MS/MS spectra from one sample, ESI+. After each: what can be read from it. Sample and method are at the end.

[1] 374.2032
Mz 72.0804 Int 10 C4H10N+, Mz 84.0440 Int 19 C4H6NO+, Mz 101.0703 Int 9 C4H9N2O+, Mz 118.0857 Int 21 C5H12NO2+, Mz 128.0812 Int 12 C5H10N3O+, Mz 129.0654 Int 44 C5H9N2O2+, Mz 146.0920 Int 18 C5H12N3O2+, Mz 195.0751 Int 15 C9H11N2O3+ (C6H17N3O3 lost), Mz 211.1187 Int 32 C9H15N4O2+ (C6H13NO4 lost), Mz 212.1024 Int 43 C9H14N3O3+ (C6H14N2O3 lost),
Mz 223.0703 Int 7, Mz 228.1335 Int 14 C10H18N3O3+ (C5H10N2O3 lost), Mz 229.1173 Int 44 C10H17N2O4+ (C5H11N3O2 lost), Mz 239.1136 Int 55 C10H15N4O3+ (C5H13NO3 lost), Mz 240.0974 Int 100 C10H14N3O4+ (C5H14N2O2 lost), Mz 246.1436 Int 8 C10H20N3O4+ (C5H8N2O2 lost), Mz 257.1237 Int 29 C10H17N4O4+ (C5H11NO2 lost), Mz 294.1430 Int 13 C14H20N3O4+ (CH8N2O2 lost), Mz 339.1660 Int 27 C15H23N4O5+ (H2O + NH3 lost), Mz 340.1484 Int 23,
Mz 356.1320 Int 10, Mz 356.1922 Int 93 C15H26N5O5+ (H2O lost)
Result: Likely formula C15H27N5O6 ([M+H]+, ion C15H28N5O6+). Class: Polypeptides. Estimated probability 1.00. RT = 0.9 min.
Possible structures for C15H27N5O6 [M+H]+ (probability): 0.45 Gln-Gln-Val, CC(C)C(NC(=O)C(CCC(N)=O)NC(=O)C(N)CCC(N)=O)C(=O)O; 0.55 other

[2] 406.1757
Mz 84.0438 Int 27 C4H6NO+, Mz 101.0708 Int 12 C4H9N2O+, Mz 104.0527 Int 16 C4H10NS+, Mz 128.0813 Int 18 C5H10N3O+, Mz 129.0654 Int 70 C5H9N2O2+, Mz 133.0310 Int 15 C5H9O2S+, Mz 146.0917 Int 24 C5H12N3O2+, Mz 150.0579 Int 71 C5H12NO2S+, Mz 195.0752 Int 22 C9H11N2O3+, Mz 211.1185 Int 60 C9H15N4O2+ (C6H13NO4S lost),
Mz 212.1025 Int 53 C9H14N3O3+ (C6H14N2O3S lost), Mz 239.1133 Int 76 C10H15N4O3+ (C5H13NO3S lost), Mz 240.0973 Int 100 C10H14N3O4+ (C5H14N2O2S lost), Mz 257.1236 Int 32 C10H17N4O4+ (C5H11NO2S lost), Mz 260.1073 Int 16, Mz 261.0896 Int 74 C10H17N2O4S+ (C5H11N3O2 lost), Mz 278.1139 Int 19, Mz 342.1009 Int 13, Mz 360.1124 Int 20, Mz 371.1378 Int 31 C15H23N4O5S+ (H2O + NH3 lost),
Mz 388.1091 Int 29, Mz 388.1605 Int 82
Result: The ion is C15H28N5O6S+. Class: Polypeptides. Estimated probability 1.00. RT = 1.0 min

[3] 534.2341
Mz 84.0438 Int 28 C4H6NO+, Mz 101.0704 Int 52 C4H9N2O+, Mz 128.0812 Int 14 C5H10N3O+, Mz 129.0652 Int 32 C5H9N2O2+, Mz 146.0920 Int 26 C5H12N3O2+, Mz 150.0582 Int 16 C5H12NO2S+, Mz 195.0757 Int 11 C9H11N2O3+, Mz 211.1182 Int 38 C9H15N4O2+, Mz 212.1021 Int 24 C9H14N3O3+, Mz 239.1132 Int 100 C10H15N4O3+,
Mz 240.0970 Int 100 C10H14N3O4+, Mz 257.1235 Int 42 C10H17N4O4+, Mz 260.1051 Int 66, Mz 261.0893 Int 55, Mz 278.1156 Int 23, Mz 351.1293 Int 25 C15H19N4O6+ (C5H17N3O2S lost), Mz 367.1717 Int 26 C15H23N6O5+ (C5H13NO3S lost), Mz 368.1534 Int 22 C19H22N5OS+ (CH14N2O7 lost), Mz 385.1804 Int 12, Mz 389.1443 Int 24,
Mz 499.1916 Int 12, Mz 516.2220 Int 24 C20H34N7O7S+ (H2O lost)
Result: Likely formula C20H35N7O8S ([M+H]+, ion C20H36N7O8S+). Class: Polypeptides. Estimated probability 0.99. RT = 1.1 min.
Possible structures for C20H35N7O8S [M+H]+ (probability): 0.19 CSCCC(NC(=O)C(CCC(N)=O)NC(=O)C(CCC(N)=O)NC(=O)C(N)CCC(N)=O)C(=O)O (in silico); 0.81 other

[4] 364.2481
Mz 100.0753 Int 1 C5H10NO+, Mz 141.0906 Int 3 C8H13O2+, Mz 171.1164 Int 1 C13H15+ (C8H19NO4 lost), Mz 190.1222 Int 1 C12H16NO+ (C9H18O3 lost), Mz 206.1535 Int 4 C13H20NO+ (C8H14O3 lost), Mz 304.1158 Int 1, Mz 318.1328 Int 1, Mz 318.1705 Int 1, Mz 346.1310 Int 1, Mz 346.1666 Int 2,
Mz 346.2010 Int 1, Mz 346.2370 Int 1 C21H32NO3+ (H2O lost), Mz 364.2468 Int 100 C21H34NO4+ precursor
Result: The ion is C21H34NO4+. Estimated probability 0.98. RT = 3.9 min

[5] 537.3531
Mz 156.1014 Int 100 C8H14NO2+, Mz 157.1050 Int 6, Mz 244.1536 Int 2, Mz 266.1740 Int 3, Mz 346.2368 Int 17 C21H32NO3+ (C8H17NO4 lost), Mz 347.2402 Int 4, Mz 364.2471 Int 8 C21H34NO4+ (C8H15NO3 lost), Mz 475.3516 Int 18 C28H47N2O4+ (CH2O3 lost), Mz 476.3553 Int 5, Mz 502.3168 Int 2,
Mz 519.3414 Int 13 C29H47N2O6+ (H2O lost), Mz 520.3450 Int 4, Mz 537.3518 Int 49 C29H49N2O7+ precursor
Result: Best ion formula, uncertain: C29H49N2O7+. Estimated probability 0.85. RT = 4.4 min

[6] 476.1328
Mz 52.9168 Int 8, Mz 52.9219 Int 8, Mz 131.0845 Int 8 C10H11+, Mz 134.0955 Int 11 C9H12N+, Mz 153.0459 Int 19, Mz 155.0429 Int 7 C6H10ClF2+, Mz 157.1008 Int 7, Mz 207.1157 Int 8 C16H15+, Mz 209.1314 Int 8 C16H17+, Mz 243.0924 Int 20,
Mz 245.0888 Int 9, Mz 245.1084 Int 10, Mz 247.1053 Int 7, Mz 286.1343 Int 11, Mz 288.1319 Int 7, Mz 384.1713 Int 15, Mz 386.1677 Int 10, Mz 405.1158 Int 8 C24H19ClFN2O+ (C3H2FN lost), Mz 420.1506 Int 15, Mz 422.1445 Int 29 C27H18F2N3+ (H3ClO lost),
Mz 441.0948 Int 22 C27H16ClF2N2+ (H2O + NH3 lost), Mz 458.1221 Int 100 C27H19ClF2N3+ (H2O lost)
Result: Best formula C27H20ClF2N3O as [M+H]+; not identified further. RT = 5.7 min

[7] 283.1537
Mz 89.0591 Int 24 C4H9O2+ (C11H14O3 lost), Mz 107.0851 Int 25 C8H11+ (C7H12O5 lost), Mz 113.0592 Int 34 C6H9O2+ (C9H14O3 lost), Mz 123.0800 Int 27 C8H11O+ (C7H12O4 lost), Mz 163.1110 Int 24 C11H15O+ (C4H8O4 lost), Mz 181.0855 Int 78 C10H13O3+ (C5H10O2 lost), Mz 181.1215 Int 51 C11H17O2+ (C4H6O3 lost), Mz 195.1170 Int 27, Mz 205.1216 Int 36 C13H17O2+ (C2H6O3 lost), Mz 207.1008 Int 41 C12H15O3+ (C3H8O2 lost),
Mz 219.1368 Int 23 C14H19O2+ (CH2O2 + H2O lost), Mz 219.9376 Int 24, Mz 223.1125 Int 44, Mz 223.1329 Int 100 C13H19O3+ (C2H4O2 lost), Mz 225.1108 Int 50 C12H17O4+ (C3H6O lost), Mz 237.1290 Int 42, Mz 237.1650 Int 27, Mz 241.1223 Int 27, Mz 251.0897 Int 33, Mz 255.1364 Int 62,
Mz 265.1216 Int 26, Mz 265.1389 Int 46
Result: Likely formula C15H22O5 ([M+H]+, ion C15H23O5+). Estimated probability 0.97. RT = 5.8 min.
Possible structures for C15H22O5 [M+H]+ (probability): 0.23 artemisinin, CC1CCC2C(C)C(=O)OC3OC4(C)CCC1C32OO4; 0.15 C=C1C(OO)OC2OC3(C)CCC4C(C)CCC1C24O3; 0.62 other

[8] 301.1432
Mz 111.0800 Int 13 C7H11O+ (C11H10O3 lost), Mz 187.0748 Int 14 C12H11O2+ (C6H10O2 lost), Mz 191.0697 Int 22 C11H11O3+ (C7H10O lost), Mz 199.0750 Int 6 C13H11O2+ (C5H10O2 lost), Mz 199.1112 Int 10 C14H15O+ (C4H6O3 lost), Mz 213.1264 Int 7 C15H17O+ (C3H4O3 lost), Mz 217.0853 Int 15 C13H13O3+ (C5H8O lost), Mz 223.1108 Int 5 C16H15O+ (C2H6O3 lost), Mz 227.0696 Int 9 C14H11O3+ (C4H10O lost), Mz 227.1428 Int 5 C16H19O+ (C2H2O3 lost),
Mz 241.0871 Int 4, Mz 241.1216 Int 35 C16H17O2+ (C2H4O2 lost), Mz 241.1543 Int 4, Mz 245.0798 Int 4 C14H13O4+ (C4H8 lost), Mz 255.1373 Int 12 C17H19O2+ (CH2O2 lost), Mz 255.1728 Int 4, Mz 259.0955 Int 7 C15H15O4+ (C3H6 lost), Mz 259.1313 Int 12 C16H19O3+ (C2H2O lost), Mz 273.1467 Int 4 C17H21O3+ (CO lost), Mz 283.1318 Int 16 C18H19O3+ (H2O lost),
Mz 283.1677 Int 6, Mz 301.1425 Int 100 C18H21O4+ precursor
Result: The ion is C18H21O4+. Estimated probability 1.00. RT = 6.1 min

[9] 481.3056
Mz 133.1007 Int 2 C10H13+, Mz 140.1431 Int 1, Mz 152.1063 Int 1 C9H14NO+, Mz 161.0954 Int 5 C11H13O+, Mz 285.1953 Int 2 C18H25N2O+ (C11H16O3 lost), Mz 303.2055 Int 31 C18H27N2O2+ (C11H14O2 lost), Mz 304.2091 Int 4, Mz 315.2066 Int 2, Mz 321.2166 Int 1 C18H29N2O3+ (C11H12O lost), Mz 463.2941 Int 7 C29H39N2O3+ (H2O lost),
Mz 464.2964 Int 2, Mz 481.3044 Int 100 C29H41N2O4+ precursor
Result: Best ion formula, uncertain: C29H41N2O4+. Estimated probability 0.80. RT = 6.1 min.
Possible structures for C29H40N2O4 [M+H]+ (probability): 0.13 CCC1C(C)CC2C1C=CC1C3CC=CC(=O)NCCCC4NC(=O)C(=C4O)C(=O)CCC3CC12 (in silico); 0.87 other

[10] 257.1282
Mz 183.1160 Int 1, Mz 184.1115 Int 2 C13H14N+ (C2H3NO2 lost), Mz 187.0875 Int 1, Mz 197.0972 Int 1, Mz 197.1320 Int 2, Mz 200.0939 Int 2, Mz 201.1047 Int 1, Mz 201.1391 Int 1, Mz 211.1087 Int 1, Mz 211.1476 Int 2,
Mz 212.1064 Int 11 C14H14NO+ (CH3NO lost), Mz 214.1058 Int 1, Mz 214.1245 Int 2, Mz 215.1050 Int 1, Mz 228.0885 Int 23 C13H12N2O2+•, Mz 229.0980 Int 19, Mz 229.1333 Int 40 C14H17N2O+ (CO lost), Mz 239.1174 Int 3 C15H15N2O+ (H2O lost), Mz 239.1428 Int 1, Mz 240.1012 Int 5 C15H14NO2+ (NH3 lost),
Mz 242.1045 Int 29 C14H14N2O2+•, Mz 257.1283 Int 100 C15H17N2O2+ precursor
Result: The ion is C15H17N2O2+. Estimated probability 1.00. RT = 6.4 min

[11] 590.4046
Mz 62.0421 Int 5, Mz 114.0544 Int 9 C5H8NO2+, Mz 132.0648 Int 5 C5H10NO3+, Mz 166.1221 Int 4 C10H16NO+, Mz 472.3049 Int 3, Mz 490.3149 Int 9 C28H44NO6+ (C6H12O lost), Mz 540.3657 Int 11 C33H50NO5+ (CH6O2 lost), Mz 558.3768 Int 100 C33H52NO6+ (CH4O lost), Mz 559.3774 Int 4, Mz 572.3931 Int 11 C34H54NO6+ (H2O lost),
Mz 590.4060 Int 27 C34H56NO7+ precursor
Result: The ion is C34H56NO7+. Class: Macrolides and analogues. Estimated probability 1.00. RT = 7.0 min

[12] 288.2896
Mz 71.0851 Int 1 C5H11+, Mz 85.1007 Int 1 C6H13+, Mz 88.0751 Int 1, Mz 106.0858 Int 7, Mz 265.0070 Int 1, Mz 270.1520 Int 1, Mz 273.1264 Int 1, Mz 279.0230 Int 1, Mz 288.2890 Int 100 C17H38NO2+ precursor
Result: The ion is C17H38NO2+. Estimated probability 1.00. RT = 7.4 min

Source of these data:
Source given for the study: environmental samples
Acquired on: LTQ Orbitrap Elite
Material: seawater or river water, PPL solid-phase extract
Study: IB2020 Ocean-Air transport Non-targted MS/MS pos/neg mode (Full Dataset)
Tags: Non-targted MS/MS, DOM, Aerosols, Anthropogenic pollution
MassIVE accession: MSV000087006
